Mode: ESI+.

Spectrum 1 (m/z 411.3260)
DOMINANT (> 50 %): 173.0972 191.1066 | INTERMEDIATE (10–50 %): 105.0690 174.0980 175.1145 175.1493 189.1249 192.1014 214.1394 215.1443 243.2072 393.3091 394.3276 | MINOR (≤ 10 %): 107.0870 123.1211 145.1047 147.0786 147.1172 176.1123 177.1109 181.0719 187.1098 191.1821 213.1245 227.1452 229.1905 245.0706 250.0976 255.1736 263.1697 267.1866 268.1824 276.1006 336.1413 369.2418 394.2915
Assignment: Composition C28H43O2+; not identified further. Likely class: Steroids and steroid derivatives. Observed at 467 s.
Ranked candidates: Ergosterol peroxide, CC(C)C(C)C=CC(C)C1CCC2C1(C)CCC1C23C=CC2(CC(O)CCC12C)OO3 as [M+H-H2O]+, p=30%; (6alpha,22E)-6-Hydroxy-4,7,22-ergostatrien-3-one, CC(C)C(C)C=CC(C)C1CCC2C3=CC(O)C4=CC(=O)CCC4(C)C3CCC21C as [M+H]+, p=6%; cyathisterone, CC(C)C(C)C=CC(C)C1CCC2C3=CC(=O)C4CC(=O)CCC4(C)C3CCC21C as [M+H]+, p=4%; other, p=60%
Fragment ions: 255.1736 C18H23O+; 215.1443 C15H19O+; 191.1066 C12H15O2+; 175.1493 C13H19+; 173.0972 C12H13O+; 147.1172 C11H15+; 105.0690 C8H9+

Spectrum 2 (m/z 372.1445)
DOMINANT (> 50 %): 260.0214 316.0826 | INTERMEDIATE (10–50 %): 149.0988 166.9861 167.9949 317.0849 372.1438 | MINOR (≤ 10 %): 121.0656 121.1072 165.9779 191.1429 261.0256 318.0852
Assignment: Likely formula C21H25NOS2 ([M+H]+, ion C21H26NOS2+). Observed at 470 s.
Ranked candidates for C21H25NOS2 [M+H]+: CC(C)(C)c1cc(Sc2nc3ccccc3s2)cc(C(C)(C)C)c1O (in silico), p=10%; CC(C)(C)c1cc(Sc2nc3ccccc3s2)c(O)c(C(C)(C)C)c1 (in silico), p=6%; other, p=84%
Fragment ions: 372.1438 precursor; 316.0826 C17H18NOS2+ loss of C4H8; 260.0214 C13H10NOS2+; 191.1429 C13H19O+; 167.9949 C7H6NS2+; 165.9779 C7H4NS2+; 149.0988 C7H17OS+; 121.0656 C8H9O+

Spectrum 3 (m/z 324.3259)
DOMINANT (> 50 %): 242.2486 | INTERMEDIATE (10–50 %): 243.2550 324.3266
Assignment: Likely formula C21H41NO ([M+H]+, ion C21H42NO+). Observed at 478 s.
Ranked candidates for C21H41NO [M+H]+: CCCCCCCCCCCCCCC(=O)NC1CCCCC1 (in silico), p=23%; other, p=77%
Fragment ions: 324.3266 precursor; 242.2486 C15H32NO+ loss of C6H10

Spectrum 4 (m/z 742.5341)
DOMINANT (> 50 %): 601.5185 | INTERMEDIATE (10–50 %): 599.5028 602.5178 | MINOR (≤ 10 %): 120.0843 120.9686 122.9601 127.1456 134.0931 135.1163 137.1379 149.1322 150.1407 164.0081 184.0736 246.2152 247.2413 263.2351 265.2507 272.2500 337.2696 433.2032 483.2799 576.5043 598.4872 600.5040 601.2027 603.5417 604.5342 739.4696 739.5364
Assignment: Composition C41H77NO8P+; not identified further. Likely class: Glycerophospholipids. Observed at 480 s.
Fragment ions: 601.5185 C39H69O4+; 599.5028 C39H67O4+; 265.2507 C18H33O+; 263.2351 C18H31O+; 247.2413 C18H31+; 184.0736 C5H15NO4P+; 149.1322 C11H17+; 135.1163 C10H15+; 120.9686 C2H2O4P+

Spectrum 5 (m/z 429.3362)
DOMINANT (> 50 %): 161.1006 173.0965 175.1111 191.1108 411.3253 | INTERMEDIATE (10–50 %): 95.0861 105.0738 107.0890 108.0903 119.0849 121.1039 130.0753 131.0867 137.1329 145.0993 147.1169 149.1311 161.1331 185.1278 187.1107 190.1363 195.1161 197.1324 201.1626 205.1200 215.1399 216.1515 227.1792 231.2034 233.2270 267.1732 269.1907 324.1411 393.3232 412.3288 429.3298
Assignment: Composition C28H45O3+; not identified further. Observed at 490 s.
Fragment ions: 411.3253 C28H43O2+ loss of H2O; 269.1907 C19H25O+; 233.2270 C17H29+; 227.1792 C17H23+; 201.1626 C15H21+; 197.1324 C15H17+; 195.1161 C15H15+; 187.1107 C13H15O+; 175.1111 C12H15O+; 173.0965 C12H13O+; 161.1331 C12H17+; 149.1311 C11H17+; 147.1169 C11H15+; 137.1329 C10H17+; 131.0867 C10H11+; 119.0849 C9H11+; 95.0861 C7H11+

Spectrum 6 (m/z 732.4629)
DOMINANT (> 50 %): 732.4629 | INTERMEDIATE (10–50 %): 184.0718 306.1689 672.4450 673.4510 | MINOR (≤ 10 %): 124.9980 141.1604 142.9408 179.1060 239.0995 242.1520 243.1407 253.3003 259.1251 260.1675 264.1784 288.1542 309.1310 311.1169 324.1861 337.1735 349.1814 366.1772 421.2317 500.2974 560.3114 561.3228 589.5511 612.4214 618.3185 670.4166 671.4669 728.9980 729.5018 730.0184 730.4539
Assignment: Level 4: C41H67NO8P+. Observed at 501 s.
Fragment ions: 732.4629 precursor; 618.3185 C33H49NO8P+; 560.3114 C31H47NO6P+; 421.2317 C20H38O7P+; 349.1814 C23H25O3+; 306.1689 C17H24NO4+; 264.1784 C12H26NO5+; 184.0718 C5H15NO4P+; 179.1060 C11H15O2+

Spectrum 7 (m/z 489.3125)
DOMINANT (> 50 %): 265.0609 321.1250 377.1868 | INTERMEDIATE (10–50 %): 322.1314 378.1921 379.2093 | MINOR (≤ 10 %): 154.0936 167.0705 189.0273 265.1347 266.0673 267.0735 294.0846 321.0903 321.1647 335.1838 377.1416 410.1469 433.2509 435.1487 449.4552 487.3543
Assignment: Likely formula C29H45O4P ([M+H]+, ion C29H46O4P+). Observed at 515 s.
Ranked candidates for C29H45O4P [M+H]+: bis(2,4-ditert-butylphenyl) methyl phosphate, COP(=O)(Oc1ccc(C(C)(C)C)cc1C(C)(C)C)Oc1ccc(C(C)(C)C)cc1C(C)(C)C, p=30%; Cc1cc(C(C)(C)C)c(OP(=O)(O)Oc2ccc(C(C)(C)C)cc2C(C)(C)C)c(C(C)(C)C)c1 (in silico), p=8%; other, p=62%
Fragment ions: 433.2509 C25H38O4P+ loss of C4H8; 377.1868 C21H30O4P+; 321.1250 C17H22O4P+; 265.0609 C13H14O4P+

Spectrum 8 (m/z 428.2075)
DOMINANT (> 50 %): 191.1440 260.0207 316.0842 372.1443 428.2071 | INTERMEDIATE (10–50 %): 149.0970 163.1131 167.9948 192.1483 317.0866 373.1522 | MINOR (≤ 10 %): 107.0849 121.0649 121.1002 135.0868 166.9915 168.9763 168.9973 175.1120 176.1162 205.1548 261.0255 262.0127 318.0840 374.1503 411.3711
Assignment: Likely formula C25H33NOS2 ([M+H]+, ion C25H34NOS2+). Likely class: Benzothiazoles. Observed at 517 s.
Fragment ions: 428.2071 precursor; 372.1443 C21H26NOS2+ loss of C4H8; 316.0842 C17H18NOS2+; 260.0207 C13H10NOS2+; 191.1440 C13H19O+; 175.1120 C12H15O+; 168.9763 C7H5OS2+; 167.9948 C7H6NS2+; 149.0970 C10H13O+; 121.1002 C9H13+; 121.0649 C8H9O+; 107.0849 C8H11+

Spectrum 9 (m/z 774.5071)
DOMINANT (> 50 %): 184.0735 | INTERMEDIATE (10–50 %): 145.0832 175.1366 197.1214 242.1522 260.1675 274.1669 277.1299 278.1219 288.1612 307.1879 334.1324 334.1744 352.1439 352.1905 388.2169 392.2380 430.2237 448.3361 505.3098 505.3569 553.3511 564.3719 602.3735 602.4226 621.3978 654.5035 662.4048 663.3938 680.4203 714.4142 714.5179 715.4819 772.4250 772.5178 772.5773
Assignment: phosphatidylcholine; PC 36:8; C44H72NO8P; [M+H]+. Observed at 525 s.
Fragment ions: 602.4226 C32H61NO7P+; 505.3098 C29H46O5P+; 307.1879 C18H27O4+; 288.1612 C17H22NO3+; 274.1669 C13H24NO5+; 184.0735 C5H15NO4P+

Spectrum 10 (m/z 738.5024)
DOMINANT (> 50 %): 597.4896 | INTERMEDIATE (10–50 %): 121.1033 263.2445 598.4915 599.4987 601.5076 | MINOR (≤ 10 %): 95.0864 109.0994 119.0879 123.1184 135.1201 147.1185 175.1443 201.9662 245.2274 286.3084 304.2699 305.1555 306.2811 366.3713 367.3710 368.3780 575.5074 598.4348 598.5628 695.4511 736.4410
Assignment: phosphatidylethanolamine; PE 36:5; C41H72NO8P; [M+H]+. Observed at 527 s.
Fragment ions: 597.4896 C39H65O4+; 366.3713 C24H48NO+; 306.2811 C20H36NO+; 305.1555 C21H21O2+; 286.3084 C18H40NO+; 245.2274 C18H29+; 95.0864 C7H11+

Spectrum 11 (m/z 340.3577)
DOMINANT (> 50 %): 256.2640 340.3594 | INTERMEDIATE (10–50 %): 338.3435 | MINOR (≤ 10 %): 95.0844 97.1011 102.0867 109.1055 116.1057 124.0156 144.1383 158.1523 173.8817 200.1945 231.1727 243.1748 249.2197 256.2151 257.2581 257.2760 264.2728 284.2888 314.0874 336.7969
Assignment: Likely formula C22H45NO ([M+H]+, ion C22H46NO+). Observed at 538 s.
Ranked candidates for C22H45NO [M+H]+: N-hexylhexadecanamide, CCCCCCCCCCCCCCCC(=O)NCCCCCC, p=46%; other, p=54%
Fragment ions: 340.3594 precursor; 256.2640 C16H34NO+ loss of C6H12; 144.1383 C8H18NO+; 116.1057 C6H14NO+; 97.1011 C7H13+; 95.0844 C7H11+

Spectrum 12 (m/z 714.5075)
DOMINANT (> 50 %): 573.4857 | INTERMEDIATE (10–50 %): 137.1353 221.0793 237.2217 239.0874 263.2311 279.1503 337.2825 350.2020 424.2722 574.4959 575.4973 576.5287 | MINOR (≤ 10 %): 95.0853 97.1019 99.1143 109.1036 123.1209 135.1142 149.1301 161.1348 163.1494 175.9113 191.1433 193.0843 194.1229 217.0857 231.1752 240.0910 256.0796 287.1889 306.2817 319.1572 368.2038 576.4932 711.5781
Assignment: [M+H]+ of PE 34:3, C39H72NO8P (rule-based lipid annotation). Observed at 556 s.
Fragment ions: 574.4959 C33H69NO4P+; 573.4857 C37H65O4+; 237.2217 C16H29O+; 231.1752 C16H23O+; 221.0793 C12H13O4+; 217.0857 C13H13O3+; 193.0843 C11H13O3+; 191.1433 C13H19O+; 163.1494 C12H19+; 97.1019 C7H13+; 95.0853 C7H11+

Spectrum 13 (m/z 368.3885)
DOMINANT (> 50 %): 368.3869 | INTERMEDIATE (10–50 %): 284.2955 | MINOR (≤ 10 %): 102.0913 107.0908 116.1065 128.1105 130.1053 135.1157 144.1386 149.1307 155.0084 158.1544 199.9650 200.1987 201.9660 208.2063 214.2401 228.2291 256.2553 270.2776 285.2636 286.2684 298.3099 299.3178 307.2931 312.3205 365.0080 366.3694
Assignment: Likely formula C24H49NO ([M+H]+, ion C24H50NO+). Observed at 569 s.
Ranked candidates for C24H49NO [M+H]+: N-hexyloctadecanamide, CCCCCCCCCCCCCCCCCC(=O)NCCCCCC, p=38%; amylamine-C19:0, CCCCCCCCCCCCCCCCCCC(=O)NCCCCC, p=6%; N-dodecyldodecanamide, CCCCCCCCCCCCNC(=O)CCCCCCCCCCC, p=4%; N-(3,3-dimethylbutyl)octadecanamide, CCCCCCCCCCCCCCCCCC(=O)NCCC(C)(C)C, p=3%; other, p=49%
Fragment ions: 368.3869 precursor; 298.3099 C19H40NO+ loss of C5H10; 284.2955 C18H38NO+ loss of C6H12; 270.2776 C17H36NO+ loss of C7H14; 158.1544 C9H20NO+; 144.1386 C8H18NO+; 135.1157 C10H15+; 116.1065 C6H14NO+; 102.0913 C5H12NO+

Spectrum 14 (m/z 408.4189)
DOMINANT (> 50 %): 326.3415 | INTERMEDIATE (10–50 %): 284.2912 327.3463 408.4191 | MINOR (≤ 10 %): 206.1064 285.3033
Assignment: Likely formula C27H53NO ([M+H]+, ion C27H54NO+). Observed at 576 s.
Fragment ions: 408.4191 precursor; 326.3415 C21H44NO+ loss of C6H10

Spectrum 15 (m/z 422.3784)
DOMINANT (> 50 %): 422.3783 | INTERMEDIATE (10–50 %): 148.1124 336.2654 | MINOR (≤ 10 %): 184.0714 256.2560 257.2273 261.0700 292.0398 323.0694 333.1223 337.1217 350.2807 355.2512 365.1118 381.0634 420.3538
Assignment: Unknown. Observed at 577 s.

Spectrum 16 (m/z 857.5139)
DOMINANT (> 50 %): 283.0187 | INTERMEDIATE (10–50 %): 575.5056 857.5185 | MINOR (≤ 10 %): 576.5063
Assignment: Likely formula C43H79O13P ([M+Na]+, ion C43H79NaO13P+). Observed at 731 s.
Fragment ions: 857.5185 precursor; 575.5056 C37H67O4+

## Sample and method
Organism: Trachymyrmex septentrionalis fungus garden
MS platform: maXis
Preparation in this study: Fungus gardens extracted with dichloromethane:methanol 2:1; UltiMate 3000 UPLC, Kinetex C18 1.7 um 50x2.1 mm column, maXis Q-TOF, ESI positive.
Extract: dichloromethane-methanol 2:1
Material: fungus garden
Method: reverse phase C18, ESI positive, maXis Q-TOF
Latitude and longitude as deposited: 33.08 N, 81.77 W
Title: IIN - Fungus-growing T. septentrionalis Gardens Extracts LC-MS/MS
